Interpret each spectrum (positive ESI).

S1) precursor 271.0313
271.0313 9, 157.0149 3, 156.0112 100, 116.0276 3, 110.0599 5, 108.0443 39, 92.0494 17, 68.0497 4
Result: Level 2: sulfamethizole | C9H10N4O2S2 | [M+H]+ | Cc1nnc(NS(=O)(=O)c2ccc(N)cc2)s1. Belongs to Benzene and substituted derivatives. Retention time: 2.4 min.

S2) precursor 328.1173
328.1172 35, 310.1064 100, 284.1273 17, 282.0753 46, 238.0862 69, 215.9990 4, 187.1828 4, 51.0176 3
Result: Likely formula C18H17NO5 ([M+H]+, ion C18H18NO5+). Estimated probability 0.97. Retention time: 2.4 min.

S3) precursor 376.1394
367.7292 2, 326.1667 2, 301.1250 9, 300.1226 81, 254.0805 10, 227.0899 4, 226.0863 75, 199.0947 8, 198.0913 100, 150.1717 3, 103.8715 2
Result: Likely formula C19H21NO7 ([M+H]+, ion C19H22NO7+). Estimated probability 0.90. Retention time: 2.7 min.

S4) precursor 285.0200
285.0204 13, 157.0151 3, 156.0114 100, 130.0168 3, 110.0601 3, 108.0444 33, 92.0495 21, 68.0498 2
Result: Level 2: Sulfachloropyridazine | C10H9ClN4O2S | [M+H]+ | Nc1ccc(S(=O)(=O)Nc2ccc(Cl)nn2)cc1 Alternative with the same formula: Sulfaclozine (Nc1ccc(S(=O)(=O)Nc2cncc(Cl)n2)cc1). Retention time: 2.8 min.

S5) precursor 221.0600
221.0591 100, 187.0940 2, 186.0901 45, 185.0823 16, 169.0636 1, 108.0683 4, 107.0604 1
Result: Likely formula C10H9ClN4 ([M+H]+, ion C10H10ClN4+). Estimated probability 0.98. Retention time: 2.8 min.
Possible structures for C10H9ClN4 [M+H]+ (probability): 4-N-(6-chloropyridazin-3-yl)benzene-1,4-diamine, Nc1ccc(Nc2ccc(Cl)nn2)cc1, p=0.29; 4-N-(5-chloropyrimidin-2-yl)benzene-1,4-diamine, Nc1ccc(Nc2ncc(Cl)cn2)cc1, p=0.04; Nc1ccc(Nc2nccc(Cl)n2)cc1 (in silico), p=0.03; something else, p=0.64

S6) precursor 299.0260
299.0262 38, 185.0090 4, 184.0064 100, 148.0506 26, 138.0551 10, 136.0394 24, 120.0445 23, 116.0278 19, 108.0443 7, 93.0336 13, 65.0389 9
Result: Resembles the [M+H]+ spectrum of sulfamethizole (Cc1nnc(NS(=O)(=O)c2ccc(N)cc2)s1, m/z 271.0318); the precursor differs by +CO. 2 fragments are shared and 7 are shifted. That gives C10H10N4O3S2 ([M+H]+). The link is tentative. Retention time: 2.8 min.

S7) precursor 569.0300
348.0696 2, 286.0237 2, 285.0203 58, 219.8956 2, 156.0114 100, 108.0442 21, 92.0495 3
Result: The ion is C20H19Cl2N8O4S2+. Class: Benzene and substituted derivatives. Estimated probability 1.00. Retention time: 2.8 min.

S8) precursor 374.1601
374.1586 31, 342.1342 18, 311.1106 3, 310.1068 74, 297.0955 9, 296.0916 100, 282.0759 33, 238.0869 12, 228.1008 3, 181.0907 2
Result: Likely formula C20H23NO6 ([M+H]+, ion C20H24NO6+). Estimated probability 0.95. Retention time: 3.0 min.

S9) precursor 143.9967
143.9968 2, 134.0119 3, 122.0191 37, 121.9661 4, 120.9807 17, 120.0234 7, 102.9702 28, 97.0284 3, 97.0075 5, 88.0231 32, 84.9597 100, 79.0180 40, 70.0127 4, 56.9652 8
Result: No annotation. Retention time: 3.1 min.

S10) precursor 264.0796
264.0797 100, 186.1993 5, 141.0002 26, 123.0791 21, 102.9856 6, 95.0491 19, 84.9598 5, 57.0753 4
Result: Likely formula C12H13N3O2S ([M+H]+, ion C12H14N3O2S+). Estimated probability 0.93. Retention time: 3.3 min.
Possible structures for C12H13N3O2S [M+H]+ (probability): N-(4,6-dimethylpyrimidin-2-yl)benzenesulfonamide, Cc1cc(C)nc(NS(=O)(=O)c2ccccc2)n1, p=0.48; something else, p=0.52

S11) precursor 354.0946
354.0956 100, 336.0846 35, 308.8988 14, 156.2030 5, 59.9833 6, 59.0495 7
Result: The ion is C17H17NNaO6+. This ion alone may not settle the call. Estimated probability 0.92. Retention time: 3.3 min.

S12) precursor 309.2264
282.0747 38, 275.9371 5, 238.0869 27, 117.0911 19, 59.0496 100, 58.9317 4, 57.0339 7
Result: Likely formula C15H32O6 ([M+H]+, ion C15H33O6+). Class: Organooxygen compounds. Estimated probability 0.95. Retention time: 3.4 min.
Possible structures for C15H32O6 [M+H]+ (probability): PPG (5), CC(O)COC(C)COC(C)COC(C)COC(C)CO, p=0.28; CC(O)COCC(C)OC(C)COCC(C)OC(C)CO, p=0.08; CC(O)COC(C)COCC(C)OCC(C)OCC(C)O, p=0.04; OCCCOCCCOCCCOCCCOCCCO, p=0.03; something else, p=0.57

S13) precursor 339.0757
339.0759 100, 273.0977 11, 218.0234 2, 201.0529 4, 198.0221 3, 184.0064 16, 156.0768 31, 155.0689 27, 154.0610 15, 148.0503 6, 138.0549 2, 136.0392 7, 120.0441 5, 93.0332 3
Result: Likely formula C13H14N4O5S ([M+H]+, ion C13H15N4O5S+). Class: Benzene and substituted derivatives. Estimated probability 1.00. Retention time: 3.6 min.
Possible structures for C13H14N4O5S [M+H]+ (probability): COc1cc(NS(=O)(=O)c2ccc(NC=O)cc2)nc(OC)n1, p=0.49; COc1cc(OC)nc(NS(=O)(=O)c2ccc(NC=O)cc2)n1 (in silico), p=0.06; something else, p=0.45

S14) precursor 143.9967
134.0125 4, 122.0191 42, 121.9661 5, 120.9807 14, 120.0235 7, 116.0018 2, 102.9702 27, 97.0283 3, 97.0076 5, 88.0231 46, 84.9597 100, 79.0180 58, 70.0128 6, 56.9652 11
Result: Unknown. Retention time: 3.6 min.

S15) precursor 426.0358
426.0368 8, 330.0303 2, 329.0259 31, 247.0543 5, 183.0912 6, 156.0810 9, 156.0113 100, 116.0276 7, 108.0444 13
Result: Likely formula C15H15N5O4S3 ([M+H]+, ion C15H16N5O4S3+). Class: Benzene and substituted derivatives. Estimated probability 1.00. Retention time: 3.7 min.
Possible structures for C15H15N5O4S3 [M+H]+ (probability): Cc1nnc(NS(=O)(=O)c2ccc(NS(=O)(=O)c3ccc(N)cc3)cc2)s1 (in silico), p=0.22; something else, p=0.78

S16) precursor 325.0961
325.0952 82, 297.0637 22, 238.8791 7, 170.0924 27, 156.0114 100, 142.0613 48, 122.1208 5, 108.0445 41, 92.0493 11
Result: Likely formula C13H16N4O4S ([M+H]+, ion C13H17N4O4S+). Class: Benzene and substituted derivatives. Estimated probability 1.00. Retention time: 4.1 min.
Possible structures for C13H16N4O4S [M+H]+ (probability): CCOc1nc(NS(=O)(=O)c2ccc(N)cc2)cc(OC)n1 (in silico), p=0.09; CCOc1cc(NS(=O)(=O)c2ccc(N)cc2)nc(OC)n1 (in silico), p=0.05; CCOc1cc(OC)nc(NS(=O)(=O)c2ccc(N)cc2)n1 (in silico), p=0.03; something else, p=0.83

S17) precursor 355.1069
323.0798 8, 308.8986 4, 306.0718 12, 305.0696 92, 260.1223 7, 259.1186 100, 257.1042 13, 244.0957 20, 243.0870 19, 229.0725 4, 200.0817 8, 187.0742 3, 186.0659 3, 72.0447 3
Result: Likely formula C14H18N4O5S ([M+H]+, ion C14H19N4O5S+). Estimated probability 0.97. Retention time: 4.1 min.

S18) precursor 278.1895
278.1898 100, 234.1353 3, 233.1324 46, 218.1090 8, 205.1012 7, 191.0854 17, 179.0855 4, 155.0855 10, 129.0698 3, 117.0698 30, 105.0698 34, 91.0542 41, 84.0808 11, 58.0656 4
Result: Level 2: Amitriptyline | C20H23N | [M+H]+ | CN(C)CCC=C1c2ccccc2CCc2ccccc21. Compound class: Benzenoids / Dibenzocycloheptenes. Retention time: 4.3 min.

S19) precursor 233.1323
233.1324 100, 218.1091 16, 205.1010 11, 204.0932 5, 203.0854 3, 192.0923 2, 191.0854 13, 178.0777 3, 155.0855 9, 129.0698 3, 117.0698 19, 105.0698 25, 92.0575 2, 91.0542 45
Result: The ion is C18H17+. Estimated probability 1.00. Retention time: 4.3 min.

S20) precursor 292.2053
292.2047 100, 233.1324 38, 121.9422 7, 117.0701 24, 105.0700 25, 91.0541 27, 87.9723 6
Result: The ion is C21H26N+. Class: Dibenzocycloheptenes. Estimated probability 1.00. Retention time: 4.5 min.

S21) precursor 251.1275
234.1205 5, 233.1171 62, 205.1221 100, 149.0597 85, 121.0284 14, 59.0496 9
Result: Likely formula C14H18O4 ([M+H]+, ion C14H19O4+). Class: Organooxygen compounds. Estimated probability 1.00. Retention time: 4.5 min.
Possible structures for C14H18O4 [M+H]+ (probability): 5-(4-ethoxyphenyl)-3-methyl-5-oxopentanoic acid, CCOc1ccc(C(=O)CC(C)CC(=O)O)cc1, p=0.22; 6-(4-ethoxyphenyl)-6-oxohexanoic acid, CCOc1ccc(C(=O)CCCCC(=O)O)cc1, p=0.17; something else, p=0.61

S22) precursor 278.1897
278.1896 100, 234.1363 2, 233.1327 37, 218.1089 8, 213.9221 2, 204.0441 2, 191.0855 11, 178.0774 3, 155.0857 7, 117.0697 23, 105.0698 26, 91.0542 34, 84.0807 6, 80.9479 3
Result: The ion is C20H24N+. Class: Dibenzocycloheptenes. Estimated probability 1.00. Retention time: 4.9 min.

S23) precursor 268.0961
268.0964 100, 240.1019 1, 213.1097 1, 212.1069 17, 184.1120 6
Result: The ion is C16H14NO3+. Class: Coumarins and derivatives. Estimated probability 0.99. Retention time: 4.9 min.
Possible structures for C16H15NO4 [M+H-H2O]+ (probability): Coumarin 343, O=C(O)c1cc2cc3c4c(c2oc1=O)CCCN4CCC3, p=0.30; something else, p=0.70

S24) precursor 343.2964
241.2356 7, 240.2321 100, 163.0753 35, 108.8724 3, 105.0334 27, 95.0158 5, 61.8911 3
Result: The ion is C19H39N2O3+. Estimated probability 1.00. Retention time: 4.9 min.

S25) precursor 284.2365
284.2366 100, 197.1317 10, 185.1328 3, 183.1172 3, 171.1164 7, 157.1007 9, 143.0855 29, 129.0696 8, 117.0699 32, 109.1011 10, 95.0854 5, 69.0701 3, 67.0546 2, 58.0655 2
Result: The ion is C20H30N+. Estimated probability 1.00. Retention time: 5.0 min.

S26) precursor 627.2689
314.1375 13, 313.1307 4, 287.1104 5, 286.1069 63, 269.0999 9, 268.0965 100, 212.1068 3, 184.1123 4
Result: The ion is C36H39N2O8+. Class: Coumarins and derivatives. Estimated probability 0.99. Retention time: 5.3 min.
Possible structures for C18H19NO4 [2M+H]+ (probability): Coumarin 314, CCOC(=O)c1cc2cc3c4c(c2oc1=O)CCCN4CCC3, p=0.30; something else, p=0.70

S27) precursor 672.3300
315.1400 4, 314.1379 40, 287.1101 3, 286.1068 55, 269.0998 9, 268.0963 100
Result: Not annotated. Retention time: 5.3 min.

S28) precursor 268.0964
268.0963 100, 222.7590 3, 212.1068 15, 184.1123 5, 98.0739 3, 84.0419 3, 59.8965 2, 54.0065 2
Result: The ion is C16H14NO3+. Class: Coumarins and derivatives. Estimated probability 0.96. Retention time: 5.6 min.
Possible structures (probability): Coumarin 343, O=C(O)c1cc2cc3c4c(c2oc1=O)CCCN4CCC3 as [M+H-H2O]+, p=0.30; 1-(4-methoxyphenyl)-4-phenylazetidine-2,3-dione, COc1ccc(N2C(=O)C(=O)C2c2ccccc2)cc1 as [M+H]+, p=0.04; something else, p=0.66

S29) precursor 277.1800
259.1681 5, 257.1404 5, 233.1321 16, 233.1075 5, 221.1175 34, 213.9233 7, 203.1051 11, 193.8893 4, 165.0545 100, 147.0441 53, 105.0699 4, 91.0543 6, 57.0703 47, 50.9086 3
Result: The ion is C17H25O3+. Class: Cinnamic acids and derivatives. Estimated probability 1.00. Retention time: 5.9 min.

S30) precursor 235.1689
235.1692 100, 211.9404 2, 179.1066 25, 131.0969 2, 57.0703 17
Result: Likely formula C15H22O2 ([M+H]+, ion C15H23O2+). Estimated probability 0.91. Retention time: 6.2 min.
Possible structures for C15H22O2 [M+H]+ (probability): 3,5-Ditert-butyl-4-hydroxybenzaldehyde, CC(C)(C)c1cc(C=O)cc(C(C)(C)C)c1O, p=0.36; 3,5-Di-tert-butylsalicylaldehyde, CC(C)(C)c1cc(C=O)c(O)c(C(C)(C)C)c1, p=0.05; something else, p=0.59

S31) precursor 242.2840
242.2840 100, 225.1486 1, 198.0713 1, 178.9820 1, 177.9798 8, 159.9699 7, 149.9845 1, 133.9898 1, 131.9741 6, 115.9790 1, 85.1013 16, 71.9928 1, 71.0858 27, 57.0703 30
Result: The ion is C16H36N+. Estimated probability 1.00. Retention time: 6.2 min.

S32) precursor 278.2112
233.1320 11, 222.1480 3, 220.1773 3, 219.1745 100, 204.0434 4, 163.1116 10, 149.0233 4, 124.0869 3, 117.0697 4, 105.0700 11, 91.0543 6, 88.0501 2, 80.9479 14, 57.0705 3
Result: The ion is C17H28NO2+. Estimated probability 0.99. Retention time: 6.3 min.

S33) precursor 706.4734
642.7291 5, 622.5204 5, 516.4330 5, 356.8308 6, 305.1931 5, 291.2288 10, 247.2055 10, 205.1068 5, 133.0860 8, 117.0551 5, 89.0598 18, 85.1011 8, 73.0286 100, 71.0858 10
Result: Likely formula C36H64O12 ([M+NH4]+, ion C36H68NO12+). Estimated probability 0.91. Retention time: 7.1 min.
Possible structures for C36H64O12 [M+NH4]+ (probability): CCCCCCCCCc1ccc(OCCOCCOCCOCCOCCOCCOCCOCCOCCOCCOC=O)cc1 (in silico), p=0.15; CCCCCCCCCc1ccc(OCCOCCOCCOCCOCCOCCOCCOCCOCCOCC(=O)OC)cc1, p=0.08; CCCCCCCCCc1ccc(OCCOCCOCCOCCOCCOCCOCCOCCOCCOCCC(=O)O)cc1, p=0.07; something else, p=0.70

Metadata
Instrument: Q Exactive
Run type: standard
Material: standard mix
Project: SEED - Saliva Dataset
